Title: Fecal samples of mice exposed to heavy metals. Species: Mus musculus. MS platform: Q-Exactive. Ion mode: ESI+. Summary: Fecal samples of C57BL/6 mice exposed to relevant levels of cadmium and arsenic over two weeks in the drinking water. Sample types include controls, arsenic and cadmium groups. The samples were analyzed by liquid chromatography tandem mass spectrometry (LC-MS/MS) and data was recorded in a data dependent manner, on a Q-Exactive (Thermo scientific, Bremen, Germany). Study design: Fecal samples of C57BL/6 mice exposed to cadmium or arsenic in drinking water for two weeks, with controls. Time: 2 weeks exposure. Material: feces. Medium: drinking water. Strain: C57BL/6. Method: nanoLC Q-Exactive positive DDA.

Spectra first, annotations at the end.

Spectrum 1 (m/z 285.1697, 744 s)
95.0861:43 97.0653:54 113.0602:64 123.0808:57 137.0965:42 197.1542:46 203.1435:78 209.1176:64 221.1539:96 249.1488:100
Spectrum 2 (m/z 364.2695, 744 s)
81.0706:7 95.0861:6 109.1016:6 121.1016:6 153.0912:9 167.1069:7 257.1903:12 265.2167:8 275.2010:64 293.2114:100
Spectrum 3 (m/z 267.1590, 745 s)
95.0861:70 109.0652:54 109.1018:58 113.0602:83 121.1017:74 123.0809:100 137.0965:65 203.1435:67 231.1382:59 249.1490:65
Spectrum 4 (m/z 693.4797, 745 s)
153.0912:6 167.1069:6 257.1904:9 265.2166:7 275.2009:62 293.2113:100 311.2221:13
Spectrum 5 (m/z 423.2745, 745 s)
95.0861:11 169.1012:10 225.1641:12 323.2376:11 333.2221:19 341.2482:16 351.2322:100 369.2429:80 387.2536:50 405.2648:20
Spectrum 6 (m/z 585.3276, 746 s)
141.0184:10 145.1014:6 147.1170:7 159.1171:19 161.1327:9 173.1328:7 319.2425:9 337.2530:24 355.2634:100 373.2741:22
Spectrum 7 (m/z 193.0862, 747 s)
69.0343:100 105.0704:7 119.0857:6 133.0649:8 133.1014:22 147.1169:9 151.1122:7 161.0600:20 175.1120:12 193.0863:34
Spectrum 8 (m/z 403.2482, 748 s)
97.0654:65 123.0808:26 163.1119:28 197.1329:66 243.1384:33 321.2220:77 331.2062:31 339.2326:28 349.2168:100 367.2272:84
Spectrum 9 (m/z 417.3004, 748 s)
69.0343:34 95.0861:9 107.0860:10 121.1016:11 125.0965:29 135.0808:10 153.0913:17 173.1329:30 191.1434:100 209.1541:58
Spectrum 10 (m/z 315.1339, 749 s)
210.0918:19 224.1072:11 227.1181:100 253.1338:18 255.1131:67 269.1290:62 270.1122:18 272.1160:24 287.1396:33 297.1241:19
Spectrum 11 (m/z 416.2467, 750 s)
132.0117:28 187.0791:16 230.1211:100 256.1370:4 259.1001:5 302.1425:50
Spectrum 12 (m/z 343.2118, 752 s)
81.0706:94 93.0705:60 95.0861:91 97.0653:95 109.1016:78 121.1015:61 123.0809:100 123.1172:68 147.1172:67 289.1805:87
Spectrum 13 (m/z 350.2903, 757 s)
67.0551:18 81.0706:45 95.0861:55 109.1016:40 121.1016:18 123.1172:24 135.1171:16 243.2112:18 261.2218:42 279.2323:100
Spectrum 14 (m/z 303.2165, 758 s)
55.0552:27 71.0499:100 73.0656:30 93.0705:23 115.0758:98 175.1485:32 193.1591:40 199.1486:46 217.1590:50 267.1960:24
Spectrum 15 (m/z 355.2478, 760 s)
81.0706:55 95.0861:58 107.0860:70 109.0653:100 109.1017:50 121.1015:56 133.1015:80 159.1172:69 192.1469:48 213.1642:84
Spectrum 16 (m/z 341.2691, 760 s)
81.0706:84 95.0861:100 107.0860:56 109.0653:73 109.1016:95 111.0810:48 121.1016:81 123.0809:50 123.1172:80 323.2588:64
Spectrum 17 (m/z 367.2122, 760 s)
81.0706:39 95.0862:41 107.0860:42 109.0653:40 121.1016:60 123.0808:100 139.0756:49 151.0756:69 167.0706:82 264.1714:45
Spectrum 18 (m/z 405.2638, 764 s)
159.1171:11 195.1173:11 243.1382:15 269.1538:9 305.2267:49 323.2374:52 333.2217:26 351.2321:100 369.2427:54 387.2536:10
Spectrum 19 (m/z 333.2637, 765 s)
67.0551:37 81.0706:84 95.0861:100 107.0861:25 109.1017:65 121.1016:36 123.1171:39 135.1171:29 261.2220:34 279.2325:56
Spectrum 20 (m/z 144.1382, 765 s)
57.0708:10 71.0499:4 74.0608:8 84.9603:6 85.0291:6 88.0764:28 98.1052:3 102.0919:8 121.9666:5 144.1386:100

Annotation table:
1 (285.1697): The ion is C15H25O5+. Estimated probability 1.00.
Annotated peaks: 249.1488 C15H21O3+ (2 H2O lost); 221.1539 C14H21O2+ (CH2O2 + H2O lost); 209.1176 C12H17O3+ (C3H8O2 lost); 203.1435 C14H19O+ (CH6O4 lost); 197.1542 C12H21O2+ (C3H4O3 lost); 137.0965 C9H13O+; 123.0808 C8H11O+; 113.0602 C6H9O2+; 97.0653 C6H9O+; 95.0861 C7H11+
2 (364.2695): C18H38NO6+; most likely C18H34O6 as [M+NH4]+. No structure assigned. Class: Fatty Acyls. Estimated probability 0.96.
Annotated peaks: 293.2114 C18H29O3+ (H9NO3 lost); 275.2010 C18H27O2+ (H11NO4 lost); 265.2167 C17H29O2+ (CH9NO4 lost); 167.1069 C10H15O2+; 153.0912 C9H13O2+; 121.1016 C9H13+; 109.1016 C8H13+; 95.0861 C7H11+; 81.0706 C6H9+
Candidates for C18H34O6 [M+NH4]+, with the chance of each: Phloionic acid, O=C(O)CCCCCCCC(O)C(O)CCCCCCCC(=O)O (46%); other (54%)
3 (267.1590): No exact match. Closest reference: Walleminone, C=C1CC(O)C(O)C(C)C(=O)CC2C1CC2(C)C ([M+H]+ 253.1798), shifted by +13.9793 (+O -H2). Likely C15H22O4, observed as [M+H]+. The link is tentative.
Annotated peaks: 249.1490 C15H21O3+ (H2O lost); 231.1382 C15H19O2+ (2 H2O lost); 203.1435 C14H19O+ (CH2O2 + H2O lost); 137.0965 C9H13O+; 123.0809 C8H11O+; 121.1017 C9H13+; 109.1018 C8H13+; 109.0652 C7H9O+; 95.0861 C7H11+
4 (693.4797): The ion is C36H69O12+. Class: Fatty Acyls.
Annotated peaks: 311.2221 C18H31O4+; 293.2113 C18H29O3+; 275.2009 C18H27O2+; 265.2166 C17H29O2+; 257.1904 C18H25O+; 167.1069 C10H15O2+; 153.0912 C9H13O2+
Candidates for C18H34O6 [2M+H]+, with the chance of each: Phloionic acid, O=C(O)CCCCCCCC(O)C(O)CCCCCCCC(=O)O (20%); other (80%)
5 (423.2745): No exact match. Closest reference: 3a-7,12-diketo-cholanic-acid, CC(CCC(=O)O)C1CCC2C3C(=O)CC4CC(O)CCC4(C)C3CC(=O)C12C ([M+H]+ 405.2636), shifted by +18.0106 (+H2O). That gives C24H39O6+. The scaffold is a hypothesis.
Annotated peaks: 405.2648 C24H37O5+ (H2O lost); 387.2536 C24H35O4+ (2 H2O lost); 369.2429 C24H33O3+ (3 H2O lost); 351.2322 C24H31O2+ (H8O4 lost); 341.2482 C23H33O2+ (CH6O4 lost); 333.2221 C24H29O+ (H10O5 lost); 323.2376 C23H31O+; 169.1012 C13H13+; 95.0861 C7H11+
6 (585.3276): C30H49O11+; most likely C30H48O11 as [M+H]+. No structure assigned. Class: Steroids and steroid derivatives. Estimated probability 0.72.
Annotated peaks: 373.2741 C24H37O3+; 355.2634 C24H35O2+; 319.2425 C24H31+; 173.1328 C13H17+; 161.1327 C12H17+; 159.1171 C12H15+; 147.1170 C11H15+; 145.1014 C11H13+; 141.0184 C6H5O4+
Candidates for C30H48O11 [M+H]+, with the chance of each: hyocholate 6-O-(beta-glucuronate), CC(CCC(=O)O)C1CCC2C3C(O)C(OC4OC(C(=O)O)C(O)C(O)C4O)C4CC(O)CCC4(C)C3CCC12C (8%); CC(CCC(=O)O)C1CCC2C3C(OC4OC(C(=O)O)C(O)C(O)C4O)C(O)C4CC(O)CCC4(C)C3CCC12C (6%); other (86%)
7 (193.0862): The ion is C11H13O3+.
Annotated peaks: 193.0863 C11H13O3+ (precursor); 161.0600 C10H9O2+ (CH4O lost); 133.0649 C9H9O+ (C2H4O2 lost); 119.0857 C9H11+ (C2H2O3 lost); 105.0704 C8H9+ (C3H4O3 lost); 69.0343 C4H5O+
8 (403.2482): C24H35O5+; most likely C24H34O5 as [M+H]+. No structure assigned. Class: Steroids and steroid derivatives. Estimated probability 0.87.
Annotated peaks: 367.2272 C24H31O3+ (2 H2O lost); 349.2168 C24H29O2+ (3 H2O lost); 339.2326 C23H31O2+ (CH2O2 + H2O lost); 331.2062 C24H27O+ (H8O4 lost); 321.2220 C23H29O+ (CH6O4 lost); 243.1384 C16H19O2+; 197.1329 C15H17+; 163.1119 C11H15O+; 123.0808 C8H11O+; 97.0654 C6H9O+
Candidates for C24H34O5 [M+H]+, with the chance of each: 7alpha-Hydroxy-3,12-dioxochol-4-en-24-oic Acid, CC(CCC(=O)O)C1CCC2C3C(O)CC4=CC(=O)CCC4(C)C3CC(=O)C12C (7%); CC12C(=O)CC3C(C(=O)CC4(C)CC(=O)CCC34C)C1CCC2CCCC(=O)O (4%); 3,12,15-Trioxo-5beta-cholan-24-oic Acid, CC(CCC(=O)O)C1CC(=O)C2C3CCC4CC(=O)CCC4(C)C3CC(=O)C12C (3%); CC(CCC(=O)O)C1CCC2C3CCC4=C(O)C(=O)CCC4(C)C3CC(=O)C12C (3%); other (83%)
9 (417.3004): The ion is C26H41O4+. Estimated probability 1.00.
Annotated peaks: 209.1541 C13H21O2+; 191.1434 C13H19O+; 173.1329 C13H17+; 153.0913 C9H13O2+; 135.0808 C9H11O+; 125.0965 C8H13O+; 121.1016 C9H13+; 107.0860 C8H11+; 95.0861 C7H11+; 69.0343 C4H5O+
10 (315.1339): C17H19N2O4+; most likely C17H18N2O4 as [M+H]+. No structure assigned. Estimated probability 0.93.
Annotated peaks: 297.1241 C17H17N2O3+ (H2O lost); 287.1396 C16H19N2O3+ (CO lost); 272.1160 C15H16N2O3+•; 269.1290 C16H17N2O2+ (CH2O2 lost); 255.1131 C15H15N2O2+ (C2H4O2 lost); 253.1338 C16H17N2O+ (CH2O3 lost); 227.1181 C14H15N2O+ (C3H4O3 lost); 224.1072 C15H14NO+ (C2H5NO3 lost); 210.0918 C14H12NO+
Candidates for C17H18N2O4 [M+H]+, with the chance of each: C=CC1=C(C)C(=O)NC1=Cc1[nH]c(C=O)c(CCC(=O)O)c1C (18%); C=CC1=C(C)C(=Cc2[nH]c(C=O)c(CCC(=O)O)c2C)NC1=O (9%); other (73%)
11 (416.2467): C21H38NO5S+ fits the precursor and fragments; [M+H]+ of C21H37NO5S. Structure not assigned.
Annotated peaks: 302.1425 C14H24NO4S+; 259.1001 C12H19O4S+; 256.1370 C13H22NO2S+; 230.1211 C11H20NO2S+; 187.0791 C9H15O2S+; 132.0117 C4H6NO2S+
12 (343.2118): The ion is C18H31O6+.
Annotated peaks: 289.1805 C18H25O3+ (3 H2O lost); 147.1172 C11H15+; 123.1172 C9H15+; 123.0809 C8H11O+; 121.1015 C9H13+; 109.1016 C8H13+; 97.0653 C6H9O+; 95.0861 C7H11+; 93.0705 C7H9+; 81.0706 C6H9+
13 (350.2903): C18H40NO5+; most likely C18H36O5 as [M+NH4]+. No structure assigned. Class: Fatty Acyls.
Annotated peaks: 279.2323 C18H31O2+ (H9NO3 lost); 261.2218 C18H29O+ (H11NO4 lost); 135.1171 C10H15+; 123.1172 C9H15+; 121.1016 C9H13+; 109.1016 C8H13+; 95.0861 C7H11+; 81.0706 C6H9+; 67.0551 C5H7+
Candidates for C18H36O5 [M+NH4]+, with the chance of each: Isophloionolic acid, O=C(O)CCCCCCCC(O)C(O)CCCCCCCCO (19%); other (81%)
14 (303.2165): C16H31O5+; most likely C16H30O5 as [M+H]+. No structure assigned. Estimated probability 0.96.
Annotated peaks: 267.1960 C16H27O3+ (2 H2O lost); 217.1590 C15H21O+ (CH10O4 lost); 199.1486 C15H19+; 193.1591 C13H21O+; 175.1485 C13H19+; 115.0758 C6H11O2+; 93.0705 C7H9+; 73.0656 C4H9O+; 71.0499 C4H7O+; 55.0552 C4H7+
15 (355.2478): Ion formula probably C20H35O5+. Estimated probability 0.80.
Annotated peaks: 159.1172 C12H15+; 133.1015 C10H13+; 121.1015 C9H13+; 109.1017 C8H13+; 109.0653 C7H9O+; 107.0860 C8H11+; 95.0861 C7H11+; 81.0706 C6H9+
16 (341.2691): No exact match. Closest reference: FA 20:2 ([M+H]+ 309.2788), shifted by +31.9898 (+O2). Likely C20H36O4, observed as [M+H]+. Treat the relationship as a lead only.
Annotated peaks: 323.2588 C20H35O3+ (H2O lost); 123.1172 C9H15+; 123.0809 C8H11O+; 121.1016 C9H13+; 111.0810 C7H11O+; 109.1016 C8H13+; 109.0653 C7H9O+; 107.0860 C8H11+; 95.0861 C7H11+; 81.0706 C6H9+
17 (367.2122): The ion is C20H31O6+. Estimated probability 0.99.
Annotated peaks: 167.0706 C9H11O3+; 151.0756 C9H11O2+; 139.0756 C8H11O2+; 123.0808 C8H11O+; 121.1016 C9H13+; 109.0653 C7H9O+; 107.0860 C8H11+; 95.0862 C7H11+; 81.0706 C6H9+
18 (405.2638): Neutral formula C24H36O5 ([M+H]+); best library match 3a-7,12-diketo-cholanic-acid, SMILES CC(CCC(=O)O)C1CCC2C3C(=O)CC4CC(O)CCC4(C)C3CC(=O)C12C. Compound class: Steroids and steroid derivatives.
Annotated peaks: 387.2536 C24H35O4+ (H2O lost); 369.2427 C24H33O3+ (2 H2O lost); 351.2321 C24H31O2+ (3 H2O lost); 333.2217 C24H29O+ (H8O4 lost); 323.2374 C23H31O+ (CH6O4 lost); 305.2267 C23H29+; 243.1382 C16H19O2+; 195.1173 C15H15+; 159.1171 C12H15+
19 (333.2637): C18H37O5+; most likely C18H36O5 as [M+H]+. No structure assigned. Class: Fatty Acyls.
Annotated peaks: 279.2325 C18H31O2+ (3 H2O lost); 261.2220 C18H29O+ (H8O4 lost); 135.1171 C10H15+; 123.1171 C9H15+; 121.1016 C9H13+; 109.1017 C8H13+; 107.0861 C8H11+; 95.0861 C7H11+; 81.0706 C6H9+; 67.0551 C5H7+
Candidates for C18H36O5 [M+H]+, with the chance of each: CCCCCC(O)C(O)CC(O)CCCCCCCCC(=O)O (in silico) (5%); 9,10,13-trihydroxystearic acid, CCCCCC(O)CCC(O)C(O)CCCCCCCC(=O)O (4%); 9,12,13-trihydroxyoctadecanoic acid, CCCCCC(O)C(O)CCC(O)CCCCCCCC(=O)O (in silico) (3%); other (88%)
20 (144.1382): C8H18NO+; most likely C8H17NO as [M+H]+. No structure assigned. Estimated probability 0.95.
Annotated peaks: 144.1386 C8H18NO+ (precursor); 102.0919 C5H12NO+ (C3H6 lost); 88.0764 C4H10NO+ (C4H8 lost); 74.0608 C3H8NO+ (C5H10 lost); 71.0499 C4H7O+ (C4H11N lost); 57.0708 C4H9+ (C4H9NO lost)
Candidates for C8H17NO [M+H]+, with the chance of each: Octanamide, CCCCCCCC(N)=O (38%); other (62%)
